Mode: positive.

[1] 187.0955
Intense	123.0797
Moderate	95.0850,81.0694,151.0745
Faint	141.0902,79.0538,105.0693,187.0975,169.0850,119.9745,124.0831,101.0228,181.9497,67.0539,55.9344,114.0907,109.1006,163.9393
The ion is C9H15O4+. tR 3.7 min.
Peak formulas, by exact mass: 187.0975 C9H15O4+ precursor | 169.0850 C9H13O3+ loss of H2O | 151.0745 C9H11O2+ loss of 2 H2O | 141.0902 C8H13O2+ loss of CH2O2 | 123.0797 C8H11O+ loss of CH2O2 + H2O | 105.0693 C8H9+ loss of CH6O4 | 95.0850 C7H11+ loss of C2H4O4 | 81.0694 C6H9+ | 79.0538 C6H7+

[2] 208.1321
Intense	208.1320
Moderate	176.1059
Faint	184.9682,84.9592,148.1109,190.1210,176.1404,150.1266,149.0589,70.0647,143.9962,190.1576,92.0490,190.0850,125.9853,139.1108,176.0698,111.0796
The ion is C12H18NO2+. tR 3.7 min.
Peak formulas, by exact mass: 208.1320 C12H18NO2+ precursor | 190.1210 C12H16NO+ loss of H2O | 176.1059 C11H14NO+ loss of CH4O | 150.1266 C10H16N+ loss of C2H2O2 | 149.0589 C9H9O2+ loss of C3H9N | 148.1109 C10H14N+ loss of C2H4O2 | 92.0490 C6H6N+ | 70.0647 C4H8N+

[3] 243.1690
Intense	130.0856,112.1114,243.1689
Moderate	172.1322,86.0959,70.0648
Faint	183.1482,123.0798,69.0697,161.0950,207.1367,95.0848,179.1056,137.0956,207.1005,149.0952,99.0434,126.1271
Ion C12H23N2O3+, likely [M+H]+ of C12H22N2O3; structure open. Likely class: Carboxylic acids and derivatives. tR 3.7 min.
Peak formulas, by exact mass: 243.1689 C12H23N2O3+ precursor | 183.1482 C10H19N2O+ loss of C2H4O2 | 172.1322 C9H18NO2+ loss of C3H5NO | 161.0950 C11H13O+ loss of CH10N2O2 | 130.0856 C6H12NO2+ | 123.0798 C8H11O+ | 112.1114 C7H14N+ | 86.0959 C5H12N+ | 70.0648 C4H8N+ | 69.0697 C5H9+

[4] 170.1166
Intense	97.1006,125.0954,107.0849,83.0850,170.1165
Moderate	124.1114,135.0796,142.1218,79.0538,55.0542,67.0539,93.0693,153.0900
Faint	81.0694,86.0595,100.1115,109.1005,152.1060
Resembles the [M+H-H2O]+ spectrum of Azelaic acid (O=C(O)CCCCCCCC(=O)O, m/z 171.1016); the precursor differs by +HN -O. Ion formula C9H16NO2+. The scaffold is a hypothesis. tR 3.8 min.
Peak formulas, by exact mass: 170.1165 C9H16NO2+ precursor | 153.0900 C9H13O2+ loss of NH3 | 152.1060 C9H14NO+ loss of H2O | 135.0796 C9H11O+ loss of H2O + NH3 | 125.0954 C8H13O+ loss of CH3NO | 124.1114 C8H14N+ loss of CH2O2 | 107.0849 C8H11+ loss of CH5NO2 | 100.1115 C6H14N+ loss of C3H2O2 | 97.1006 C7H13+ loss of C2H3NO2 | 93.0693 C7H9+ loss of C2H7NO2 | 83.0850 C6H11+ loss of C3H5NO2 | 81.0694 C6H9+ loss of C3H7NO2 | 79.0538 C6H7+ loss of C3H9NO2 | 67.0539 C5H7+ | 55.0542 C4H7+

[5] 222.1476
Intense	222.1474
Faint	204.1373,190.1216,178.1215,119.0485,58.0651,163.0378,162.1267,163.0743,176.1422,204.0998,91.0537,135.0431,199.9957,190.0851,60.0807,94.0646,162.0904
The ion is C13H20NO2+. tR 3.8 min.
Peak formulas, by exact mass: 222.1474 C13H20NO2+ precursor | 204.1373 C13H18NO+ loss of H2O | 190.1216 C12H16NO+ loss of CH4O | 178.1215 C11H16NO+ loss of C2H4O | 176.1422 C12H18N+ loss of CH2O2 | 163.0743 C10H11O2+ loss of C3H9N | 162.1267 C11H16N+ loss of C2H4O2 | 162.0904 C10H12NO+ loss of C3H8O | 135.0431 C8H7O2+ loss of C5H13N | 119.0485 C8H7O+ | 94.0646 C6H8N+ | 91.0537 C7H7+ | 60.0807 C3H10N+ | 58.0651 C3H8N+

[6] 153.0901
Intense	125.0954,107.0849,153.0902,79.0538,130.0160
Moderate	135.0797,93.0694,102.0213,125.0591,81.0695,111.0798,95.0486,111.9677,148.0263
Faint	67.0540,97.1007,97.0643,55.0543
The ion is C9H13O2+. Possibly formed in the source. tR 3.8 min.
Peak formulas, by exact mass: 153.0902 C9H13O2+ precursor | 135.0797 C9H11O+ loss of H2O | 125.0954 C8H13O+ loss of CO | 125.0591 C7H9O2+ loss of C2H4 | 111.0798 C7H11O+ loss of C2H2O | 107.0849 C8H11+ loss of CH2O2 | 97.1007 C7H13+ loss of C2O2 | 97.0643 C6H9O+ loss of C3H4O | 95.0486 C6H7O+ loss of C3H6O | 93.0694 C7H9+ loss of C2H4O2 | 81.0695 C6H9+ loss of C3H4O2 | 79.0538 C6H7+ loss of C3H6O2 | 67.0540 C5H7+ loss of C4H6O2 | 55.0543 C4H7+ loss of C5H6O2

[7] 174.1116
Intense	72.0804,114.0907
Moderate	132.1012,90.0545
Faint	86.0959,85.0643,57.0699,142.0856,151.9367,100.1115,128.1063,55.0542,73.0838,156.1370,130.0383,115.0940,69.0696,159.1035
Ion C8H16NO3+, likely [M+H]+ of C8H15NO3; structure open. Likely class: Carboxylic acids and derivatives. tR 3.8 min.
Peak formulas, by exact mass: 142.0856 C7H12NO2+ loss of CH4O | 132.1012 C6H14NO2+ loss of C2H2O | 114.0907 C6H12NO+ loss of C2H4O2 | 90.0545 C3H8NO2+ loss of C5H8O | 86.0959 C5H12N+ loss of C3H4O3 | 85.0643 C5H9O+ loss of C3H7NO2 | 72.0804 C4H10N+ | 57.0699 C4H9+

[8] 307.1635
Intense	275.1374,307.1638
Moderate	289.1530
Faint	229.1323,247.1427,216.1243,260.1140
Ion C16H23N2O4+, likely [M+H]+ of C16H22N2O4; structure open. tR 3.9 min.
Peak formulas, by exact mass: 307.1638 C16H23N2O4+ precursor | 289.1530 C16H21N2O3+ loss of H2O | 275.1374 C15H19N2O3+ loss of CH4O | 229.1323 C14H17N2O+ loss of C2H6O3

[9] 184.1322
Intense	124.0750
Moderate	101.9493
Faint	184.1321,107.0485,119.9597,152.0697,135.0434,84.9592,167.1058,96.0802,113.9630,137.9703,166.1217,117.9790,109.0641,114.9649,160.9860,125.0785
The ion is C10H18NO2+. tR 3.9 min.
Peak formulas, by exact mass: 184.1321 C10H18NO2+ precursor | 167.1058 C10H15O2+ loss of NH3 | 124.0750 C7H10NO+ loss of C3H8O | 107.0485 C7H7O+ loss of C3H11NO | 96.0802 C6H10N+ loss of C4H8O2

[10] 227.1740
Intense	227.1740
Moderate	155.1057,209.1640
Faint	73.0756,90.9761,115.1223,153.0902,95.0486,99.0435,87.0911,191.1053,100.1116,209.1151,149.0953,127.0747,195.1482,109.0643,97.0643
Best ion formula, uncertain: C12H23N2O2+. tR 3.9 min.
Peak formulas, by exact mass: 227.1740 C12H23N2O2+ precursor | 209.1640 C12H21N2O+ loss of H2O | 195.1482 C11H19N2O+ loss of CH4O | 155.1057 C9H15O2+ loss of C3H8N2 | 153.0902 C9H13O2+ loss of C3H10N2 | 149.0953 C10H13O+ loss of C2H10N2O | 127.0747 C7H11O2+ | 115.1223 C6H15N2+ | 109.0643 C7H9O+ | 100.1116 C6H14N+ | 99.0435 C5H7O2+ | 97.0643 C6H9O+ | 95.0486 C6H7O+ | 87.0911 C4H11N2+ | 73.0756 C3H9N2+

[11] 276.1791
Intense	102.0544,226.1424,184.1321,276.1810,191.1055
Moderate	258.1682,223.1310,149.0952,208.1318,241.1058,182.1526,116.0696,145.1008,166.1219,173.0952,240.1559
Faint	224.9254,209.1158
Ion C13H26NO5+, likely [M+H]+ of C13H25NO5; structure open. tR 3.9 min.
Peak formulas, by exact mass: 276.1810 C13H26NO5+ precursor | 258.1682 C13H24NO4+ loss of H2O | 226.1424 C12H20NO3+ loss of CH6O2 | 223.1310 C13H19O3+ loss of 2 H2O + NH3 | 209.1158 C12H17O3+ loss of CH9NO2 | 208.1318 C12H18NO2+ loss of CH8O3 | 191.1055 C12H15O2+ loss of CH11NO3 | 184.1321 C10H18NO2+ loss of C3H8O3 | 182.1526 C11H20NO+ loss of C2H6O4 | 173.0952 C12H13O+ | 166.1219 C10H16NO+ | 149.0952 C10H13O+ | 145.1008 C11H13+ | 116.0696 C5H10NO2+ | 102.0544 C4H8NO2+

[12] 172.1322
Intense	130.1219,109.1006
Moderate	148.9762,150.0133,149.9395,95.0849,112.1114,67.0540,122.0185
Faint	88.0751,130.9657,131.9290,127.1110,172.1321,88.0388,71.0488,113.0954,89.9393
The ion is C9H18NO2+. tR 3.9 min.
Peak formulas, by exact mass: 172.1321 C9H18NO2+ precursor | 130.1219 C7H16NO+ loss of C2H2O | 127.1110 C8H15O+ loss of CH3NO | 113.0954 C7H13O+ loss of C2H5NO | 112.1114 C7H14N+ loss of C2H4O2 | 109.1006 C8H13+ loss of CH5NO2 | 95.0849 C7H11+ loss of C2H7NO2 | 88.0751 C4H10NO+ loss of C5H8O | 88.0388 C3H6NO2+ loss of C6H12 | 71.0488 C4H7O+ | 67.0540 C5H7+

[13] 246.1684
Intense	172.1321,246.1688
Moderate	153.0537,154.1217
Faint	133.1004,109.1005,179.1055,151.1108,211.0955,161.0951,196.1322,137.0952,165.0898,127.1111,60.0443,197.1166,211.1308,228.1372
The ion is C12H24NO4+. tR 3.9 min.
Peak formulas, by exact mass: 246.1688 C12H24NO4+ precursor | 196.1322 C11H18NO2+ loss of CH6O2 | 179.1055 C11H15O2+ loss of CH9NO2 | 172.1321 C9H18NO2+ loss of C3H6O2 | 161.0951 C11H13O+ loss of CH11NO3 | 154.1217 C9H16NO+ loss of C3H8O3 | 151.1108 C10H15O+ loss of C2H9NO3 | 133.1004 C10H13+ | 109.1005 C8H13+

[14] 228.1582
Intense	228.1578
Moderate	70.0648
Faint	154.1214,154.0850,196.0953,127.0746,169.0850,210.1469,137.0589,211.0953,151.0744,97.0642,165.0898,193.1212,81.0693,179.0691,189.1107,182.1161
The ion is C12H22NO3+. tR 3.9 min.
Peak formulas, by exact mass: 228.1578 C12H22NO3+ precursor | 210.1469 C12H20NO2+ loss of H2O | 193.1212 C12H17O2+ loss of H2O + NH3 | 182.1161 C10H16NO2+ loss of C2H6O | 169.0850 C9H13O3+ loss of C3H9N | 165.0898 C10H13O2+ loss of C2H9NO | 154.1214 C9H16NO+ loss of C3H6O2 | 154.0850 C8H12NO2+ loss of C4H10O | 151.0744 C9H11O2+ loss of C3H11NO | 127.0746 C7H11O2+ | 97.0642 C6H9O+ | 81.0693 C6H9+ | 70.0648 C4H8N+

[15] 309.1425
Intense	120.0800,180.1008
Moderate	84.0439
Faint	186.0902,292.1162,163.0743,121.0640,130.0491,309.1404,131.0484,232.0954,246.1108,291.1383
Ion C15H21N2O5+, likely [M+H]+ of C15H20N2O5; structure open. tR 3.9 min.
Ranked candidates for C15H20N2O5 [M+H]+: 0.23 COC(=O)C(Cc1ccccc1)NC(=O)CCC(N)C(=O)O (in silico) | 0.77 other
Peak formulas, by exact mass: 309.1404 C15H21N2O5+ precursor | 292.1162 C15H18NO5+ loss of NH3 | 186.0902 C12H12NO+ | 180.1008 C10H14NO2+ | 163.0743 C10H11O2+ | 130.0491 C5H8NO3+ | 121.0640 C8H9O+ | 120.0800 C8H10N+ | 84.0439 C4H6NO+

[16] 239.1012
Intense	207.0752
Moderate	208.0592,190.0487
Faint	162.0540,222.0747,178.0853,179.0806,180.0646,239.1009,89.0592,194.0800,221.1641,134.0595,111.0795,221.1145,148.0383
The ion is C11H15N2O4+. tR 4.0 min.
Peak formulas, by exact mass: 239.1009 C11H15N2O4+ precursor | 222.0747 C11H12NO4+ loss of NH3 | 208.0592 C10H10NO4+ loss of CH5N | 207.0752 C10H11N2O3+ loss of CH4O | 190.0487 C10H8NO3+ loss of CH7NO | 179.0806 C9H11N2O2+ loss of C2H4O2 | 178.0853 C10H12NO2+ loss of CH3NO2 | 162.0540 C9H8NO2+ loss of C2H7NO2

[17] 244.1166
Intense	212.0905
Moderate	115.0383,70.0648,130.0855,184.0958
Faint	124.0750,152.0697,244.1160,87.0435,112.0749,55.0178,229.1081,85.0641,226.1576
Ion C11H18NO5+, likely [M+H]+ of C11H17NO5; structure open. Likely class: Carboxylic acids and derivatives. tR 4.0 min.
Ranked candidates for C11H17NO5 [M+H]+: 0.25 methyl 1-(4-methoxy-4-oxobutanoyl)pyrrolidine-2-carboxylate, COC(=O)CCC(=O)N1CCCC1C(=O)OC | 0.75 other
Peak formulas, by exact mass: 244.1160 C11H18NO5+ precursor | 212.0905 C10H14NO4+ loss of CH4O | 184.0958 C9H14NO3+ loss of C2H4O2 | 152.0697 C8H10NO2+ loss of C3H8O3 | 130.0855 C6H12NO2+ | 124.0750 C7H10NO+ | 115.0383 C5H7O3+ | 70.0648 C4H8N+

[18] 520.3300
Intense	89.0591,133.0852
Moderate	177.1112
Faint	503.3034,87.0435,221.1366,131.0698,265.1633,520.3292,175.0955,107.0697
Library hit: undecaethylene glycol; C22H46O12; [M+NH4]+; OCCOCCOCCOCCOCCOCCOCCOCCOCCOCCOCCO. Stereochemistry is not determined. (Organic oxygen compounds > Organooxygen compounds). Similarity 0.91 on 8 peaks. tR 4.0 min.
Peak formulas, by exact mass: 520.3292 C22H50NO12+ precursor | 503.3034 C22H47O12+ loss of NH3 | 221.1366 C10H21O5+ | 177.1112 C8H17O4+ | 175.0955 C8H15O4+ | 133.0852 C6H13O3+ | 131.0698 C6H11O3+ | 89.0591 C4H9O2+ | 87.0435 C4H7O2+

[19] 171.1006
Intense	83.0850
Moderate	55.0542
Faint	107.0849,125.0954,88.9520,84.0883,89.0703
The ion is C9H15O3+. tR 4.0 min.
Peak formulas, by exact mass: 125.0954 C8H13O+ loss of CH2O2 | 107.0849 C8H11+ loss of CH2O2 + H2O | 83.0850 C6H11+ loss of C3H4O3 | 55.0542 C4H7+

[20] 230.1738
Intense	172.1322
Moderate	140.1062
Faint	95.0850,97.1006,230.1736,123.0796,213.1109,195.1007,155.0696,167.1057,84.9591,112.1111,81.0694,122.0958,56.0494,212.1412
Ion C12H24NO3+, likely [M+H]+ of C12H23NO3; structure open. tR 4.0 min.
Peak formulas, by exact mass: 230.1736 C12H24NO3+ precursor | 172.1322 C9H18NO2+ loss of C3H6O | 140.1062 C8H14NO+ loss of C4H10O2 | 97.1006 C7H13+ | 95.0850 C7H11+

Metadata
Source given for the study: environmental samples
Preparation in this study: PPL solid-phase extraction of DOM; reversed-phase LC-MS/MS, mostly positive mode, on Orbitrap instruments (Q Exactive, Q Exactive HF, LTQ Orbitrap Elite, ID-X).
This injection: material: algae extract; method: laboratory 30; extract: PPL solid-phase extraction
Dataset: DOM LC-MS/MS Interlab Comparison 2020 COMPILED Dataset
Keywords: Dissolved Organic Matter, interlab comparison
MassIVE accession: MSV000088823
